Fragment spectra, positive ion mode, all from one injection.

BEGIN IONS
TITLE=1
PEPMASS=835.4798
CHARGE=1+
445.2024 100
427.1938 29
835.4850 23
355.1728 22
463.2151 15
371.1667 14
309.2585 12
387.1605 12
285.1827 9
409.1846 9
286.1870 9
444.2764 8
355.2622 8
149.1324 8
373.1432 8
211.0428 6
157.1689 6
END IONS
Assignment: No confident match or formula. RT = 5.4 min

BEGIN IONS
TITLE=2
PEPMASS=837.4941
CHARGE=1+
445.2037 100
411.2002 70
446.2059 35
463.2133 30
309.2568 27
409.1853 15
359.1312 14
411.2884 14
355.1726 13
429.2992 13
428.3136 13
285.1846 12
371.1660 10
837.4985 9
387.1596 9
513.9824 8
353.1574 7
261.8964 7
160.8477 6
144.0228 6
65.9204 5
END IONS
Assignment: Not annotated. RT = 5.4 min

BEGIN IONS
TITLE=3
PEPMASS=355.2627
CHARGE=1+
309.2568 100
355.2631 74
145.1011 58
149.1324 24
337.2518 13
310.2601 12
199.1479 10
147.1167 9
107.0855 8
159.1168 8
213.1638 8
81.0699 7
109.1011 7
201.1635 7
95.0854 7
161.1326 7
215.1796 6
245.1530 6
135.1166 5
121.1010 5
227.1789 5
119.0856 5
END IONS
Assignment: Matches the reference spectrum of 12-Ketolithocholic acid. Formula C24H38O4, ion [M+H-2H2O]+, structure CC(CCC(=O)O)C1CCC2C3CCC4CC(O)CCC4(C)C3CC(=O)C12C. RT = 5.4 min.
Assigned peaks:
  355.2631 C24H35O2+ precursor
  337.2518 C24H33O+
  309.2568 C23H33+
  245.1530 C16H21O2+
  227.1789 C17H23+
  215.1796 C16H23+
  213.1638 C16H21+
  201.1635 C15H21+
  199.1479 C15H19+
  161.1326 C12H17+
  159.1168 C12H15+
  149.1324 C11H17+
  147.1167 C11H15+
  145.1011 C11H13+
  135.1166 C10H15+
  121.1010 C9H13+
  119.0856 C9H11+
  109.1011 C8H13+
  107.0855 C8H11+
  95.0854 C7H11+

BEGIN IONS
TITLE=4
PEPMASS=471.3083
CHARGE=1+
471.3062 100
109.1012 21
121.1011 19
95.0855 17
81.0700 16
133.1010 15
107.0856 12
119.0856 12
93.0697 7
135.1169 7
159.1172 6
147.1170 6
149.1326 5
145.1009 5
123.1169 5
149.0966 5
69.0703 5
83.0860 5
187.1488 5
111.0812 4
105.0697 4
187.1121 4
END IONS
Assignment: Tentative composition C27H44NaO5+. This ion alone may not settle the call. RT = 5.4 min.
Assigned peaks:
  471.3062 C27H44NaO5+ precursor
  187.1488 C14H19+
  187.1121 C13H15O+
  159.1172 C12H15+
  149.1326 C11H17+
  149.0966 C10H13O+
  147.1170 C11H15+
  145.1009 C11H13+
  135.1169 C10H15+
  133.1010 C10H13+
  123.1169 C9H15+
  121.1011 C9H13+
  119.0856 C9H11+
  111.0812 C7H11O+
  109.1012 C8H13+
  107.0856 C8H11+
  105.0697 C8H9+
  95.0855 C7H11+
  93.0697 C7H9+
  83.0860 C6H11+
  81.0700 C6H9+
  69.0703 C5H9+

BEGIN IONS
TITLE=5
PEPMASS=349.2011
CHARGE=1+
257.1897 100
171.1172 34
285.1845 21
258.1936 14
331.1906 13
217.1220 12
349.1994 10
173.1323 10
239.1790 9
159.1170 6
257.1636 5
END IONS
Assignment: Ion C20H29O5+, likely [M+H]+ of C20H28O5; structure open. RT = 5.4 min.
Assigned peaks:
  349.1994 C20H29O5+ precursor
  331.1906 C20H27O4+
  285.1845 C19H25O2+
  257.1897 C18H25O+
  239.1790 C18H23+
  217.1220 C14H17O2+
  173.1323 C13H17+
  171.1172 C13H15+
  159.1170 C12H15+
Chance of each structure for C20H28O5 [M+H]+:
  Gibberellin A14, C=C1CC23CC1CCC2C1(C)CCC(O)C(C)(C(=O)O)C1C3C(=O)O: 0.31
  other: 0.69

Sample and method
Species: Rattus norvegicus
Mass spectrometer: maXis
Sample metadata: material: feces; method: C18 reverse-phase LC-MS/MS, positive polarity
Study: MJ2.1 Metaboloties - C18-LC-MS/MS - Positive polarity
Keywords: MJ2.1 metabolites
